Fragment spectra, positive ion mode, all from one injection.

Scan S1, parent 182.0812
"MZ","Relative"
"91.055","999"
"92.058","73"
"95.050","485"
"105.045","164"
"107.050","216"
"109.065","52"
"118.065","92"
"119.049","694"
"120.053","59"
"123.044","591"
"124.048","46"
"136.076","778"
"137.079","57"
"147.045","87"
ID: [M+H]+, C9H11NO3, NC(Cc1ccc(O)cc1)C(=O)O, Tyrosine [level 2]. Class: Carboxylic acids and derivatives. Retention time: 21 s.
Annotated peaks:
91.055 C7H7+ benzyl/tropylium
95.050 C6H7O+ from *c1ccc(O)cc1
107.050 C7H7O+ hydroxybenzyl
109.065 C7H9O+ from *Cc1ccc(O)cc1
118.065 C8H8N+ loss of CH2O2 + H2O
119.049 C8H7O+ loss of CH5NO2
123.044 C7H7O2+ loss of C2H5NO
136.076 C8H10NO+ tyrosine immonium
147.045 C9H7O2+ loss of H2O + NH3

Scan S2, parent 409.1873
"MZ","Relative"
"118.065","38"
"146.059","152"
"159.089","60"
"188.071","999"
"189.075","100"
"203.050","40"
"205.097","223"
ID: Ion formula C22H25N4O4+; adduct and structure open. Class: Indoles and derivatives. Retention time: 58 s.
Annotated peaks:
146.059 C7H6N4+•
188.071 C11H10NO2+
205.097 C11H13N2O2+
Possible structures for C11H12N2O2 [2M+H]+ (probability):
Tryptophan, NC(Cc1c[nH]c2ccccc12)C(=O)O: 30%
something else: 70%

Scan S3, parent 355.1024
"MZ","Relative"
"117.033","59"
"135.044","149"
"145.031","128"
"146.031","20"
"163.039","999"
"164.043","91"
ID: Level 2: Chlorogenic Acid | C16H18O9 | [M+H]+ | O=C(C=Cc1ccc(O)c(O)c1)OC1CC(O)(C(=O)O)CC(O)C1O Ambiguous: Cryptochlorogenic acid (O=C(C=Cc1ccc(O)c(O)c1)OC1C(O)CC(O)(C(=O)O)CC1O) fits too. (Organic oxygen compounds > Organooxygen compounds). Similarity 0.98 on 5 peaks. Retention time: 128 s.
Annotated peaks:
117.033 C8H5O+
135.044 C8H7O2+
163.039 C9H7O3+ loss of C7H12O6

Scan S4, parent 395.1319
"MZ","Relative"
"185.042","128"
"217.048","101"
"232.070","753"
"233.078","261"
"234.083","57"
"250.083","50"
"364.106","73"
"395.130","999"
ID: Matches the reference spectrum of Syringin. Formula C17H24O9, ion [M+Na]+, structure COc1cc(C=CCO)cc(OC)c1OC1OC(CO)C(O)C(O)C1O. Isomers are not excluded. Compound class: Organic oxygen compounds > Organooxygen compounds. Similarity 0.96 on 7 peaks. Retention time: 158 s.
Annotated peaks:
185.042 C6H10NaO5+
232.070 C11H13NaO4+•
233.078 C11H14NaO4+ loss of C6H10O5
395.130 C17H24NaO9+ (precursor)

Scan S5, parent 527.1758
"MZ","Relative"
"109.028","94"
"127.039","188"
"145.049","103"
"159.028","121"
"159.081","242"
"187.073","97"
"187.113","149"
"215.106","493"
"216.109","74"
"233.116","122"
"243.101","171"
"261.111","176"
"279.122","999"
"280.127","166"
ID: Ion formula C24H31O13+; adduct and structure open. Retention time: 205 s.
Annotated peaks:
109.028 C6H5O2+
127.039 C6H7O3+
145.049 C6H9O4+
159.028 C6H7O5+
159.081 C11H11O+
243.101 C15H15O3+
279.122 C15H19O5+

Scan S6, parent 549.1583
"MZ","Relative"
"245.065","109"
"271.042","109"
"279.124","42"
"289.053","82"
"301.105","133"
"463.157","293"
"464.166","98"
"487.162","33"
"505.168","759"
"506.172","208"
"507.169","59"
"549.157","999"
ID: Likely formula C24H30O13 ([M+Na]+, ion C24H30NaO13+). Retention time: 205 s.
Annotated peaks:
271.042 C9H12NaO8+
289.053 C9H14NaO9+
301.105 C15H18NaO5+
463.157 C21H28NaO10+ loss of C3H2O3
464.166 C21H29NaO10+•
505.168 C23H30NaO11+ loss of CO2
549.157 C24H30NaO13+ (precursor)

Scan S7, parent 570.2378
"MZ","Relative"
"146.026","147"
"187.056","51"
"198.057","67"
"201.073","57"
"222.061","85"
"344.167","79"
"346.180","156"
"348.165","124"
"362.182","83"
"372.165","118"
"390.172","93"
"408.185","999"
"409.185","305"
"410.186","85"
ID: Formula only (level 4): C26H29F2N9O4, [M+H]+. Retention time: 275 s.
Annotated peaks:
146.026 C2H6F2NO4+
222.061 C8H8N5O3+
344.167 C17H24F2NO4+
362.182 C17H24N5O4+
408.185 C19H24F2N5O3+ loss of C7H6N4O
409.185 C23H23F2N4O+ loss of C3H7N5O3

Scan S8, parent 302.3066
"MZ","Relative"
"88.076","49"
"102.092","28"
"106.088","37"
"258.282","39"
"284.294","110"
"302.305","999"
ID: Ion formula C18H40NO2+; adduct and structure open. Retention time: 384 s.
Annotated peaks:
284.294 C18H38NO+ loss of H2O
302.305 C18H40NO2+ (precursor)

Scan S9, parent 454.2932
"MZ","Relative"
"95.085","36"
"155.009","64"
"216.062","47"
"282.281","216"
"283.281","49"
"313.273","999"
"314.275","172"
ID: Fragments are those of a lysophosphatidylethanolamine. Mass fits LPE 16:0, C21H44NO7P, as [M+H]+. Retention time: 417 s.

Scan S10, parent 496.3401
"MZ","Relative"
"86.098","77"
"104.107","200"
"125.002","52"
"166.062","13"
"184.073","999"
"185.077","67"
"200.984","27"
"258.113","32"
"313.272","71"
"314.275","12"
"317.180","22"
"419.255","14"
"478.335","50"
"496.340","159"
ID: lysophosphatidylcholine; LPC 16:0; C24H50NO7P; [M+H]+. Retention time: 421 s.
Annotated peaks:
104.107 C5H14NO+
184.073 C5H15NO4P+
496.340 C24H51NO7P+ (precursor)

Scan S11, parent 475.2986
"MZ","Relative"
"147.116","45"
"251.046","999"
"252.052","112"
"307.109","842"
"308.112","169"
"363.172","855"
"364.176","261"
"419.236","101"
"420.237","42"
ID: Likely formula C28H43O4P ([M+H]+, ion C28H44O4P+). Class: Organic phosphoric acids and derivatives. Retention time: 494 s.
Annotated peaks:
147.116 C11H15+
251.046 C12H12O4P+
307.109 C16H20O4P+ loss of C12H24
363.172 C20H28O4P+ loss of C8H16
419.236 C24H36O4P+ loss of C4H8
Possible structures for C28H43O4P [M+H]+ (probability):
bis(2,4-ditert-butylphenyl) hydrogen phosphate, CC(C)(C)c1ccc(OP(=O)(O)Oc2ccc(C(C)(C)C)cc2C(C)(C)C)c(C(C)(C)C)c1: 30%
bis(2,6-ditert-butylphenyl) hydrogen phosphate, CC(C)(C)c1cccc(C(C)(C)C)c1OP(=O)(O)Oc1c(C(C)(C)C)cccc1C(C)(C)C: 7%
CC(C)(C)CC(C)(C)c1ccc(OP(=O)(O)Oc2ccc(C(C)(C)CC(C)(C)C)cc2)cc1: 4%
bis(3,5-ditert-butylphenyl) hydrogen phosphate, CC(C)(C)c1cc(OP(=O)(O)Oc2cc(C(C)(C)C)cc(C(C)(C)C)c2)cc(C(C)(C)C)c1: 3%
something else: 56%

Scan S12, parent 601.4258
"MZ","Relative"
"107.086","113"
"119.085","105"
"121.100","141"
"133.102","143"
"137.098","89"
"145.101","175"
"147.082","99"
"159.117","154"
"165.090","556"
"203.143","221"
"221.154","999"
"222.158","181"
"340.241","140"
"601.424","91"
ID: Ion formula C40H57O4+; adduct and structure open. Class: Prenol lipids. Retention time: 547 s.
Annotated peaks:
107.086 C8H11+
119.085 C9H11+
133.102 C10H13+
145.101 C11H13+
159.117 C12H15+
165.090 C10H13O2+
203.143 C14H19O+
221.154 C14H21O2+
601.424 C40H57O4+ (precursor)

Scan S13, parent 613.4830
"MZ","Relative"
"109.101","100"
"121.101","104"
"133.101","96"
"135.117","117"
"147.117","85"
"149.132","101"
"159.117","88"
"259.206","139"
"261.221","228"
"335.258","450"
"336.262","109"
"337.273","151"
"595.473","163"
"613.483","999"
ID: Ion formula C39H65O5+; adduct and structure open. Class: Glycerolipids. Retention time: 574 s.
Annotated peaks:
109.101 C8H13+
121.101 C9H13+
133.101 C10H13+
135.117 C10H15+
147.117 C11H15+
149.132 C11H17+
159.117 C12H15+
259.206 C18H27O+
261.221 C18H29O+
335.258 C21H35O3+
337.273 C21H37O3+
595.473 C39H63O4+ loss of H2O
613.483 C39H65O5+ (precursor)

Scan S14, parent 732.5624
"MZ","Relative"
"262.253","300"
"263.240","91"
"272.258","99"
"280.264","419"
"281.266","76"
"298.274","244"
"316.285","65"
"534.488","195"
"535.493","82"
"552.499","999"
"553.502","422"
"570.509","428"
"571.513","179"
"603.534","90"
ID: Likely formula C40H77NO10 ([M+H]+, ion C40H78NO10+). Class: Sphingolipids. Retention time: 577 s.
Annotated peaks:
262.253 C18H32N+
280.264 C18H34NO+
298.274 C18H36NO2+
316.285 C18H38NO3+
534.488 C34H64NO3+ loss of C6H14O7
552.499 C34H66NO4+ loss of C6H12O6
570.509 C34H68NO5+ loss of C6H10O5
603.534 C39H71O4+ loss of CH7NO6

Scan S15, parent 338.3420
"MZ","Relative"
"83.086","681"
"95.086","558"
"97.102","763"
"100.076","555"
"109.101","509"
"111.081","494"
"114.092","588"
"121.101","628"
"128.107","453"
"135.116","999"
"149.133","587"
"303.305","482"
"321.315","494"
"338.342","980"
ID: Ion formula C22H44NO+; adduct and structure open. Class: Fatty Acyls. Retention time: 582 s.
Annotated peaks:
83.086 C6H11+
95.086 C7H11+
97.102 C7H13+
100.076 C5H10NO+
109.101 C8H13+
111.081 C7H11O+
114.092 C6H12NO+
121.101 C9H13+
128.107 C7H14NO+
135.116 C10H15+
149.133 C11H17+ loss of C11H27NO
303.305 C22H39+ loss of H2O + NH3
321.315 C22H41O+ loss of NH3
338.342 C22H44NO+ (precursor)

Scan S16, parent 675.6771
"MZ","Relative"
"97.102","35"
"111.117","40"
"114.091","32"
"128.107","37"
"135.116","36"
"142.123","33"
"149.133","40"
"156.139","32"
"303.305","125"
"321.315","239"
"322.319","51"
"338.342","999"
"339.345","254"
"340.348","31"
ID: Ion formula C44H87N2O2+; adduct and structure open. Class: Fatty Acyls. Retention time: 584 s.
Annotated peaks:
111.117 C8H15+
303.305 C22H39+
321.315 C22H41O+
338.342 C22H44NO+

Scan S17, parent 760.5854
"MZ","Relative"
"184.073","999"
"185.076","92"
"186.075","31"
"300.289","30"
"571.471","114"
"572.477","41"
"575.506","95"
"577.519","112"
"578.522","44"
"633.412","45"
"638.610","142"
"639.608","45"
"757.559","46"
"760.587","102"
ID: Level 3: PC 34:1 | C42H82NO8P | [M+H]+. Retention time: 591 s.
Annotated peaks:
184.073 C5H15NO4P+
577.519 C37H69O4+ loss of C5H14NO4P
638.610 C40H80NO4+ loss of C2H3O4P
760.587 C42H83NO8P+ (precursor)

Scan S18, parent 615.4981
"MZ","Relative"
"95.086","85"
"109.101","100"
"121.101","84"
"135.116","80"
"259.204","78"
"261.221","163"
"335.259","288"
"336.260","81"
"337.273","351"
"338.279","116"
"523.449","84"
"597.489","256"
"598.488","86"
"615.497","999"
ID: Tentative composition C39H67O5+. Retention time: 594 s.
Annotated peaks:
95.086 C7H11+
109.101 C8H13+
121.101 C9H13+
135.116 C10H15+
261.221 C18H29O+
335.259 C21H35O3+
337.273 C21H37O3+
597.489 C39H65O4+ loss of H2O
615.497 C39H67O5+ (precursor)

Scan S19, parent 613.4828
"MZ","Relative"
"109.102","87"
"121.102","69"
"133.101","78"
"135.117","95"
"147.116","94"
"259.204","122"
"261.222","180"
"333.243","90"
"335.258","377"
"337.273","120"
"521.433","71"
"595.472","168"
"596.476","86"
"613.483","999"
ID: Likely formula C39H64O5 ([M+H]+, ion C39H65O5+). Class: Glycerolipids. Retention time: 607 s.
Annotated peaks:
109.102 C8H13+
121.102 C9H13+
133.101 C10H13+
135.117 C10H15+
147.116 C11H15+
261.222 C18H29O+
333.243 C21H33O3+
335.258 C21H35O3+
337.273 C21H37O3+
595.472 C39H63O4+ loss of H2O
613.483 C39H65O5+ (precursor)

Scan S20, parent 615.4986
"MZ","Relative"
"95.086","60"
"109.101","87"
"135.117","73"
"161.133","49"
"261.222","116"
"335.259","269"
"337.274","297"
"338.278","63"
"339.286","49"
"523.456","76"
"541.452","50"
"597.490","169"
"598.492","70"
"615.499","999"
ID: Tentative composition C39H67O5+. Retention time: 627 s.
Annotated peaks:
95.086 C7H11+
109.101 C8H13+
135.117 C10H15+
161.133 C12H17+
261.222 C18H29O+
335.259 C21H35O3+
337.274 C21H37O3+
615.499 C39H67O5+ (precursor)

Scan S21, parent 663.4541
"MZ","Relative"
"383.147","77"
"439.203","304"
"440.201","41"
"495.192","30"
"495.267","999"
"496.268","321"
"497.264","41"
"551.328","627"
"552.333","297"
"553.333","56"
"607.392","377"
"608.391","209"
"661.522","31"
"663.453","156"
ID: Level 2: Tris(2,4-di-tert-butylphenyl)phosphate | C42H63O4P | [M+H]+ | CC(C)(C)c1ccc(OP(=O)(Oc2ccc(C(C)(C)C)cc2C(C)(C)C)Oc2ccc(C(C)(C)C)cc2C(C)(C)C)c(C(C)(C)C)c1. (Organic acids and derivatives > Organic phosphoric acids and derivatives). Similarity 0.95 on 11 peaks. Retention time: 706 s.
Annotated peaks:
439.203 C26H32O4P+
495.267 C30H40O4P+ loss of C12H24
551.328 C34H48O4P+ loss of C8H16
607.392 C38H56O4P+ loss of C4H8
663.453 C42H64O4P+ (precursor)

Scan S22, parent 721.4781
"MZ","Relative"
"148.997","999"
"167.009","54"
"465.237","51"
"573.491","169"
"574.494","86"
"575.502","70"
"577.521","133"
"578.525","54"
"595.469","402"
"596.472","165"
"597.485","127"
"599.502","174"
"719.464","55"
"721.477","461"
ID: Likely formula C39H71O8P ([M+Na]+, ion C39H71NaO8P+). Class: Glycerophospholipids. Retention time: 713 s.
Annotated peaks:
148.997 C2H7NaO4P+
167.009 C2H9NaO5P+
465.237 C23H39NaO6P+
577.521 C37H69O4+ loss of C2H2NaO4P
597.485 C37H66NaO4+ loss of C2H5O4P
599.502 C37H68NaO4+ loss of C2H3O4P
721.477 C39H71NaO8P+ (precursor)
Possible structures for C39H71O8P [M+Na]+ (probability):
CCC=CCC=CCC=CCCCCCCCC(=O)OC(COC(=O)CCCCCCCCCCCCCCC)COP(=O)(O)OCC: 30%
CCC=CCC=CCC=CCCCCCCCC(=O)OCC(COP(=O)(O)OCC)OC(=O)CCCCCCCCCCCCCCC (in silico): 6%
CCCCC=CCCCCCCCC(=O)OCC(COP(=O)(O)OCC)OC(=O)CCCCCCCCCC=CCC=CCCCCC: 5%
something else: 59%

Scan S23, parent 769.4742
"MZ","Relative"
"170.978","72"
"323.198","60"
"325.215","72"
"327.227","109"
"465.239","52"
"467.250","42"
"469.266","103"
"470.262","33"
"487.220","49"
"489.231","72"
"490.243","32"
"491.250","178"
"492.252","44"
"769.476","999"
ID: No confident match or formula. Retention time: 742 s.

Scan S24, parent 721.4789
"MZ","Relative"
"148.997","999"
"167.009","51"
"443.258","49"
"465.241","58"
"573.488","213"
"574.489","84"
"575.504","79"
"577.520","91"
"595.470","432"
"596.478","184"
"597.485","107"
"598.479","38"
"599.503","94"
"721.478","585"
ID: Likely formula C39H71O8P ([M+Na]+, ion C39H71NaO8P+). Class: Glycerophospholipids. Retention time: 745 s.
Annotated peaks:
148.997 C2H7NaO4P+
167.009 C2H9NaO5P+
573.488 C37H65O4+ loss of C2H6NaO4P
575.504 C37H67O4+ loss of C2H4NaO4P
577.520 C37H69O4+ loss of C2H2NaO4P
597.485 C37H66NaO4+ loss of C2H5O4P
599.503 C37H68NaO4+ loss of C2H3O4P
721.478 C39H71NaO8P+ (precursor)
Possible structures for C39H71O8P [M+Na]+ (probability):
CCC=CCC=CCC=CCCCCCCCC(=O)OC(COC(=O)CCCCCCCCCCCCCCC)COP(=O)(O)OCC: 30%
CCC=CCC=CCC=CCCCCCCCC(=O)OCC(COP(=O)(O)OCC)OC(=O)CCCCCCCCCCCCCCC (in silico): 6%
CCCCC=CCCCCCCCC(=O)OCC(COP(=O)(O)OCC)OC(=O)CCCCCCCCCC=CCC=CCCCCC: 5%
something else: 59%

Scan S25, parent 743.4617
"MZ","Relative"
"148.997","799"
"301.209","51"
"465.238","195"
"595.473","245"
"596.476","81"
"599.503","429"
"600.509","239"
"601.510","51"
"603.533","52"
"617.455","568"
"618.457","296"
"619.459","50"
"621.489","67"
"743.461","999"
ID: Likely formula C41H69O8P ([M+Na]+, ion C41H69NaO8P+). Class: Glycerophospholipids. Retention time: 787 s.
Annotated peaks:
148.997 C2H7NaO4P+
465.238 C23H39NaO6P+
595.473 C39H63O4+ loss of C2H6NaO4P
599.503 C39H67O4+ loss of C2H2NaO4P
743.461 C41H69NaO8P+ (precursor)
Possible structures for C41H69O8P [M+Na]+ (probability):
CCC=CCC=CCC=CCCCCCCCC(=O)OCC(COP(=O)(O)OCC)OC(=O)CCCCCCCC=CCC=CCC=CCC: 52%
CCC=CCC=CCC=CCCCCCCCCCC(=O)OC(COC(=O)CCCCCC=CCC=CCC=CCC)COP(=O)(O)OCC: 11%
something else: 37%

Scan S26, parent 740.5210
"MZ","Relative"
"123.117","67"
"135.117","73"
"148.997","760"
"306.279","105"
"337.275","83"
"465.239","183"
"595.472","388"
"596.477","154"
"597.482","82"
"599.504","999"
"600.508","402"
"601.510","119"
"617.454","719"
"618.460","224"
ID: Fragments are those of a phosphatidylethanolamine. Mass fits PE 36:4, C41H74NO8P, as [M+H]+. Retention time: 787 s.
Annotated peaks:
123.117 C9H15+
135.117 C10H15+
306.279 C20H36NO+
595.472 C39H63O4+ loss of C2H12NO4P
599.504 C39H67O4+ loss of C2H8NO4P
617.454 C34H66O7P+ loss of C7H9NO

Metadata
Source given for the study: food metagenome
MS platform: maXis
Preparation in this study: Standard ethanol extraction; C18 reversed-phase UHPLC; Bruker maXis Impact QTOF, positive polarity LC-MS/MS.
Study design: Untargeted LC-MS/MS metabolomics of a wide range of fruit, vegetable and other plant foods extracted with ethanol, as part of the Global FoodOmics project. Runs are single food items, with solvent blanks and standard mixes; no treatment comparison is intended.
Sample: material: iceberg lettuce; extract: ethanol; method: C18 RP-UHPLC, positive mode, maXis Impact
Data set: GFOP - Food - Plate20 fruit/veg
